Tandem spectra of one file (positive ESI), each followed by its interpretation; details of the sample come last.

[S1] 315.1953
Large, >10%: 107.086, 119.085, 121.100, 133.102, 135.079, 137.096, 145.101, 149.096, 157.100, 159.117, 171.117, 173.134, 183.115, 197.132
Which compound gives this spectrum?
The ion is C20H27O3+. It comes off at 214 s.
Fragment ions: 107.086 = C8H11+; 119.085 = C9H11+ (C11H16O3 lost); 121.100 = C9H13+ (C11H14O3 lost); 133.102 = C10H13+ (C10H14O3 lost); 137.096 = C9H13O+ (C11H14O2 lost); 145.101 = C11H13+ (C9H14O3 lost); 149.096 = C10H13O+ (C10H14O2 lost); 157.100 = C12H13+ (C8H14O3 lost); 159.117 = C12H15+ (C8H12O3 lost); 171.117 = C13H15+ (C7H12O3 lost); 197.132 = C15H17+ (C5H10O3 lost)

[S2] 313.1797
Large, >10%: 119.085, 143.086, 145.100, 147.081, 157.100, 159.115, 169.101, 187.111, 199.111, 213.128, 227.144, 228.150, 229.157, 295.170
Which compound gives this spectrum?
The ion is C20H25O3+. It comes off at 216 s.
Fragment ions: 119.085 = C9H11+ (C11H14O3 lost); 143.086 = C11H11+ (C9H14O3 lost); 145.100 = C11H13+ (C9H12O3 lost); 147.081 = C10H11O+ (C10H14O2 lost); 157.100 = C12H13+ (C8H12O3 lost); 169.101 = C13H13+ (C7H12O3 lost); 187.111 = C13H15O+ (C7H10O2 lost); 199.111 = C14H15O+ (C6H10O2 lost); 213.128 = C15H17O+ (C5H8O2 lost); 228.150 = C16H20O+•; 229.157 = C16H21O+ (C4H4O2 lost); 295.170 = C20H23O2+ (H2O lost)

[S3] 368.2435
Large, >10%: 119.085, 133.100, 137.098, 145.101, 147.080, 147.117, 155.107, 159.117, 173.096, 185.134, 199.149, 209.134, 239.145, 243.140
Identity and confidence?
C20H34NO5+; most likely C20H30O5 as [M+NH4]+. No structure assigned. It comes off at 218 s.
Fragment ions: 119.085 = C9H11+; 133.100 = C10H13+; 145.101 = C11H13+; 147.080 = C10H11O+; 147.117 = C11H15+; 155.107 = C9H15O2+; 159.117 = C12H15+; 173.096 = C12H13O+ (C8H21NO4 lost); 199.149 = C15H19+ (C5H15NO5 lost)

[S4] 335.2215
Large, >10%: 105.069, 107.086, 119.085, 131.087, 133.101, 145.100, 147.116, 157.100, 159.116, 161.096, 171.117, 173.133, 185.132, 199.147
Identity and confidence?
C20H31O4+; most likely C20H30O4 as [M+H]+. No structure assigned. It comes off at 221 s.
Fragment ions: 105.069 = C8H9+; 107.086 = C8H11+; 119.085 = C9H11+; 133.101 = C10H13+; 145.100 = C11H13+ (C9H18O4 lost); 147.116 = C11H15+ (C9H16O4 lost); 157.100 = C12H13+ (C8H18O4 lost); 159.116 = C12H15+ (C8H16O4 lost); 161.096 = C11H13O+ (C9H18O3 lost); 171.117 = C13H15+ (C7H16O4 lost); 173.133 = C13H17+ (C7H14O4 lost); 185.132 = C14H17+ (C6H14O4 lost); 199.147 = C15H19+ (C5H12O4 lost)

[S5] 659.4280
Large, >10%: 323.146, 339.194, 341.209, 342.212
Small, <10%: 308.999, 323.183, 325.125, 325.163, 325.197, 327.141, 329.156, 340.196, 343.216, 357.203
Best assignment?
The ion is C40H60NaO6+. It comes off at 230 s.
Fragment ions: 323.146 = C15H24NaO6+; 323.183 = C16H28NaO5+; 325.163 = C17H25O6+; 339.194 = C22H27O3+; 341.209 = C20H30NaO3+

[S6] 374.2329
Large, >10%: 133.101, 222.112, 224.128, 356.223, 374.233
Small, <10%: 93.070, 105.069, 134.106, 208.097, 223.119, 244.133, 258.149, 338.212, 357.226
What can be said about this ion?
C22H32NO4+; most likely C22H31NO4 as [M+H]+. No structure assigned. It comes off at 232 s.
Fragment ions: 93.070 = C7H9+; 105.069 = C8H9+; 133.101 = C10H13+; 208.097 = C11H14NO3+ (C11H18O lost); 222.112 = C12H16NO3+ (C10H16O lost); 224.128 = C12H18NO3+ (C10H14O lost); 244.133 = C15H18NO2+ (C7H14O2 lost); 258.149 = C16H20NO2+ (C6H12O2 lost); 338.212 = C22H28NO2+ (2 H2O lost); 356.223 = C22H30NO3+ (H2O lost); 374.233 = C22H32NO4+ (precursor)

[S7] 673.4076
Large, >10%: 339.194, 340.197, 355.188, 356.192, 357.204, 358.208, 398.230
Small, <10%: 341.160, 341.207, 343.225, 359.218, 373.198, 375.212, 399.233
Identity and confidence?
C40H58NaO7+; most likely C40H58O7 as [M+Na]+. No structure assigned. It comes off at 234 s.
Fragment ions: 341.160 = C17H25O7+; 341.207 = C20H30NaO3+; 355.188 = C20H28NaO4+; 359.218 = C20H32NaO4+; 373.198 = C20H30NaO5+; 398.230 = C21H34O7+•

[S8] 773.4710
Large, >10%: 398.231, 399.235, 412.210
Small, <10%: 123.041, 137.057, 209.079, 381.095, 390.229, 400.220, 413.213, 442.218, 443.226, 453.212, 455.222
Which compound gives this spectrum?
The ion is C44H66N2NaO8+. It comes off at 238 s.
Fragment ions: 137.057 = C6H10NaO2+; 442.218 = C23H33NNaO6+

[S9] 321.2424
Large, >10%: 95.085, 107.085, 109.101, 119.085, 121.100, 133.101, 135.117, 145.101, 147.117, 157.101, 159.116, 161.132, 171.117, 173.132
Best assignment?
C20H33O3+; most likely C20H32O3 as [M+H]+. No structure assigned. It comes off at 241 s.
Fragment ions: 95.085 = C7H11+; 107.085 = C8H11+; 109.101 = C8H13+; 119.085 = C9H11+; 121.100 = C9H13+; 133.101 = C10H13+ (C10H20O3 lost); 135.117 = C10H15+ (C10H18O3 lost); 145.101 = C11H13+ (C9H20O3 lost); 147.117 = C11H15+ (C9H18O3 lost); 157.101 = C12H13+ (C8H20O3 lost); 159.116 = C12H15+ (C8H18O3 lost); 161.132 = C12H17+ (C8H16O3 lost); 171.117 = C13H15+ (C7H18O3 lost); 173.132 = C13H17+ (C7H16O3 lost)

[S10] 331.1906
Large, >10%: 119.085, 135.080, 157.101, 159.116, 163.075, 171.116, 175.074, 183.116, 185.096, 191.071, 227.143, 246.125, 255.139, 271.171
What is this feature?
The ion is C20H27O4+. It comes off at 245 s.
Fragment ions: 119.085 = C9H11+; 135.080 = C9H11O+ (C11H16O3 lost); 157.101 = C12H13+ (C8H14O4 lost); 159.116 = C12H15+ (C8H12O4 lost); 163.075 = C10H11O2+ (C10H16O2 lost); 171.116 = C13H15+ (C7H12O4 lost); 185.096 = C13H13O+ (C7H14O3 lost); 191.071 = C11H11O3+ (C9H16O lost); 227.143 = C16H19O+ (C4H8O3 lost); 246.125 = C15H18O3+•

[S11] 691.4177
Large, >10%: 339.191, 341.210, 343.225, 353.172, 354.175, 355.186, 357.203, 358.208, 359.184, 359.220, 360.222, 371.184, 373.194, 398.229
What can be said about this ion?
The ion is C40H60NaO8+. It comes off at 251 s.
Fragment ions: 339.191 = C20H28NaO3+; 341.210 = C22H29O3+; 353.172 = C20H26NaO4+; 355.186 = C20H28NaO4+; 357.203 = C20H30NaO4+; 359.184 = C21H27O5+; 373.194 = C29H25+; 398.229 = C21H34O7+•

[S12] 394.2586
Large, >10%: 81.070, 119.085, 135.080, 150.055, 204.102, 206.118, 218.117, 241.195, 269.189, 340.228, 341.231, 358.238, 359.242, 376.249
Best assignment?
The ion is C22H36NO5+. It comes off at 252 s.
Fragment ions: 81.070 = C6H9+; 119.085 = C9H11+; 135.080 = C9H11O+; 150.055 = C8H8NO2+; 204.102 = C12H14NO2+ (C10H22O3 lost); 206.118 = C12H16NO2+ (C10H20O3 lost); 218.117 = C13H16NO2+ (C9H20O3 lost); 241.195 = C18H25+ (C4H11NO5 lost); 269.189 = C19H25O+ (C3H11NO4 lost); 340.228 = C22H30NO2+ (3 H2O lost); 358.238 = C22H32NO3+ (2 H2O lost); 376.249 = C22H34NO4+ (H2O lost)

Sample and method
Source: Ochroconis constricta
Instrument: impact HD
Preparation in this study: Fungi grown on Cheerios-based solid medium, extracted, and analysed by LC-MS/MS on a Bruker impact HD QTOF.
Medium: Cheerios-based medium
Material: fungal culture extract
Title: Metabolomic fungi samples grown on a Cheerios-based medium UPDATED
